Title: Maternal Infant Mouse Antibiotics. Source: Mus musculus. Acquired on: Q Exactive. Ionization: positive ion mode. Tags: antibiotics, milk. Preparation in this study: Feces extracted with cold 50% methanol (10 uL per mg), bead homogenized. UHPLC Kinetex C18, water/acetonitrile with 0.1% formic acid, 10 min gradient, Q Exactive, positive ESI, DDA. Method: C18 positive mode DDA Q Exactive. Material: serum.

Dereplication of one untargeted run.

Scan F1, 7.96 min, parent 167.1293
[56.0500, 3]
[59.0609, 6] C2H7N2+ loss of C6H8N2
[67.0295, 2]
[83.0606, 3]
[84.0810, 2]
[85.0762, 2]
[97.0762, 2]
[98.0476, 5]
[109.0762, 9] C6H9N2+ loss of C2H6N2
[110.0714, 2]
[111.0918, 4] C6H11N2+ loss of C2H4N2
[112.0871, 3]
[122.0714, 7] C6H8N3+ loss of C2H7N
[123.0918, 2]
[124.0871, 13] C6H10N3+ loss of C2H5N
[125.0824, 100] C5H9N4+ loss of C3H6
[126.0857, 7]
[126.1027, 5] C6H12N3+ loss of C2H3N
[139.0742, 4]
[149.0824, 5]
[150.1028, 11] C8H12N3+ loss of NH3
[167.1293, 10] C8H15N4+ (precursor)
Annotation: The ion is C8H15N4+.

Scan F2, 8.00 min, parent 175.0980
[59.0609, 6] C2H7N2+ loss of C7H4N2
[68.0499, 8] C4H6N+ loss of C5H5N3
[69.0451, 4] C3H5N2+ loss of C6H6N2
[82.0528, 11]
[83.0606, 5] C4H7N2+ loss of C5H4N2
[94.0526, 4]
[95.0605, 35] C5H7N2+ loss of C4H4N2
[96.0557, 14] C4H6N3+ loss of C5H5N
[97.0398, 6]
[97.0762, 5] C5H9N2+ loss of C4H2N2
[109.0761, 6] C6H9N2+ loss of C3H2N2
[110.0714, 20] C5H8N3+ loss of C4H3N
[120.0558, 10] C6H6N3+ loss of C3H5N
[122.0715, 5] C6H8N3+ loss of C3H3N
[124.0872, 6]
[134.0715, 11] C7H8N3+ loss of C2H3N
[135.0667, 6] C6H7N4+ loss of C3H4
[135.0793, 13] C7H9N3+•
[136.0747, 4]
[136.0872, 29] C7H10N3+ loss of C2HN
[137.0824, 100] C6H9N4+ loss of C3H2
[161.0824, 32] C8H9N4+ loss of CH2
Annotation: The ion is C9H11N4+.

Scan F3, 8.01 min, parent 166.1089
[56.0500, 3]
[59.0609, 4] C2H7N2+ loss of C5H5N3
[67.0295, 3]
[81.0449, 2]
[83.0242, 11]
[83.0606, 5] C4H7N2+ loss of C3H5N3
[97.0761, 3]
[98.0714, 3]
[107.0605, 4]
[109.0762, 6] C6H9N2+ loss of CH3N3
[111.0918, 3]
[122.0714, 5] C6H8N3+ loss of CH4N2
[123.0918, 3]
[124.0871, 33] C6H10N3+ loss of CH2N2
[125.0823, 100] C5H9N4+ loss of C2H3N
[126.0855, 4]
[126.1026, 2]
[138.1028, 2]
[148.0871, 6]
[149.0824, 8] C7H9N4+ loss of NH3
[150.1028, 8]
[166.1089, 15] C7H12N5+ (precursor)
Annotation: The ion is C7H12N5+.

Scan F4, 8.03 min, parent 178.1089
[56.0136, 8]
[59.0609, 5] C2H7N2+ loss of C6H5N3
[68.0499, 8] C4H6N+ loss of C4H6N4
[69.0451, 4]
[95.0605, 29] C5H7N2+ loss of C3H5N3
[96.0557, 11] C4H6N3+ loss of C4H6N2
[97.0398, 8]
[97.0761, 6] C5H9N2+ loss of C3H3N3
[109.0761, 4]
[110.0714, 17] C5H8N3+ loss of C3H4N2
[111.0918, 4]
[120.0558, 8] C6H6N3+ loss of C2H6N2
[122.0714, 6] C6H8N3+ loss of C2H4N2
[124.0871, 5] C6H10N3+ loss of C2H2N2
[136.0871, 19] C7H10N3+ loss of CH2N2
[137.0824, 100] C6H9N4+ loss of C2H3N
[138.0856, 4]
[138.1027, 7] C7H12N3+ loss of CN2
[151.0980, 4]
[161.0823, 21] C8H9N4+ loss of NH3
[162.1028, 5]
[178.1089, 21] C8H12N5+ (precursor)
Annotation: The ion is C8H12N5+.

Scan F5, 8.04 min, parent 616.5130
[57.0704, 22] C4H9+
[67.0546, 10] C5H7+
[69.0703, 62] C5H9+
[71.0859, 18] C5H11+
[81.0701, 17] C6H9+
[83.0858, 17] C6H11+
[85.1014, 10] C6H13+
[95.0856, 12] C7H11+
[97.1013, 20] C7H13+
[109.1013, 18] C8H13+
[123.1169, 8] C9H15+
[125.0963, 23] C8H13O+
[171.1015, 15] C9H15O3+
[189.1121, 20] C9H17O4+
[229.8128, 7]
[239.2376, 19] C16H31O+
[257.1750, 38] C14H25O4+
[257.2477, 24] C16H33O2+
[325.3105, 100] C21H41O2+
[326.3138, 18]
[343.2487, 38] C19H35O5+
[344.2509, 16]
Annotation: Ion C35H70NO7+, likely [M+NH4]+ of C35H66O7; structure open. Likely class: Fatty Acyls.
Chance of each structure for C35H66O7 [M+NH4]+: 0.14 CCCCCCCCCCCCCCCC(=O)OCC(C)(C)COC(=O)CCCCCCCC(=O)OCC(C)(C)CO (in silico); 0.86 other

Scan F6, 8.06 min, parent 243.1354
[56.0501, 5] C3H6N+ loss of C9H9N5
[95.0605, 6] C5H7N2+ loss of C7H8N4
[98.0714, 6] C4H8N3+ loss of C8H7N3
[107.9669, 14]
[116.9720, 7]
[119.0603, 5] C7H7N2+ loss of C5H8N4
[120.0555, 10] C6H6N3+ loss of C6H9N3
[134.0715, 8] C7H8N3+ loss of C5H7N3
[135.1171, 9]
[136.0867, 6] C7H10N3+ loss of C5H5N3
[150.1027, 5] C8H12N3+ loss of C4H3N3
[161.0824, 65] C8H9N4+ loss of C4H6N2
[163.0983, 5] C8H11N4+ loss of C4H4N2
[179.0927, 20]
[202.1088, 100] C10H12N5+ loss of C2H3N
[203.1041, 7] C9H11N6+ loss of C3H4
[203.1128, 9]
[208.1698, 9]
[220.1196, 54]
[221.1239, 9]
[226.1806, 18]
[243.1351, 22] C12H15N6+ (precursor)
Annotation: The ion is C12H15N6+. Another ion of the same compound would help confirm this.

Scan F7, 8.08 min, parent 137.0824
[54.0344, 11] C3H4N+ loss of C3H5N3
[55.0296, 32] C2H3N2+ loss of C4H6N2
[55.0422, 32]
[56.0500, 90] C3H6N+ loss of C3H3N3
[68.0499, 17] C4H6N+ loss of C2H3N3
[69.0451, 15] C3H5N2+ loss of C3H4N2
[70.0655, 8] C4H8N+ loss of C2HN3
[79.0293, 9] C4H3N2+ loss of C2H6N2
[80.0497, 11] C5H6N+ loss of CH3N3
[81.0450, 12] C4H5N2+ loss of C2H4N2
[82.0654, 10] C5H8N+ loss of CHN3
[83.0606, 19] C4H7N2+ loss of C2H2N2
[95.0605, 46] C5H7N2+ loss of CH2N2
[96.0557, 100] C4H6N3+ loss of C2H3N
[96.0683, 13]
[97.0762, 35] C5H9N2+ loss of CN2
[98.0476, 10]
[98.0714, 13] C4H8N3+ loss of C2HN
[109.0762, 22]
[110.0714, 16] C5H8N3+ loss of HCN
[121.0762, 34]
[137.0824, 51] C6H9N4+ (precursor)
Annotation: The ion is C6H9N4+.

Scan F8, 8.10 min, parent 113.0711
[56.0500, 1]
[58.0656, 5] C3H8N+ loss of C2HNO
[59.0609, 1]
[68.0498, 1]
[69.0451, 47] C3H5N2+ loss of C2H4O
[70.0484, 2]
[70.0655, 5] C4H8N+ loss of HNCO
[71.0607, 4] C3H7N2+ loss of C2H2O
[72.0811, 1]
[73.0763, 1]
[83.0606, 2] C4H7N2+ loss of CH2O
[85.0761, 2]
[95.0605, 2] C5H7N2+ loss of H2O
[96.0808, 3]
[97.0761, 2]
[113.0710, 100] C5H9N2O+ (precursor)
Annotation: The ion is C5H9N2O+.

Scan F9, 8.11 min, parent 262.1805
[57.0704, 4] C4H9+
[58.0656, 20] C3H8N+
[93.0699, 1] C7H9+ loss of C9H15NO2
[110.0965, 1] C7H12N+ loss of C9H12O2
[119.0855, 1] C9H11+ loss of C7H13NO2
[124.0871, 1]
[138.1026, 1]
[149.0599, 2] C9H9O2+ loss of C7H15N
[151.0980, 1]
[161.0962, 1] C11H13O+ loss of C5H11NO
[164.1071, 1] C10H14NO+ loss of C6H10O
[165.0909, 1]
[167.9937, 1]
[176.1435, 2] C12H18N+ loss of C4H6O2
[189.0911, 7] C12H13O2+ loss of C4H11N
[203.1544, 1]
[205.1225, 2] C13H17O2+ loss of C3H7N
[206.1180, 1] C12H16NO2+ loss of C4H8
[220.1698, 1] C14H22NO+ loss of C2H2O
[243.1827, 1]
[245.1537, 3] C16H21O2+ loss of NH3
[262.1804, 100] C16H24NO2+ (precursor)
Annotation: The ion is C16H24NO2+.
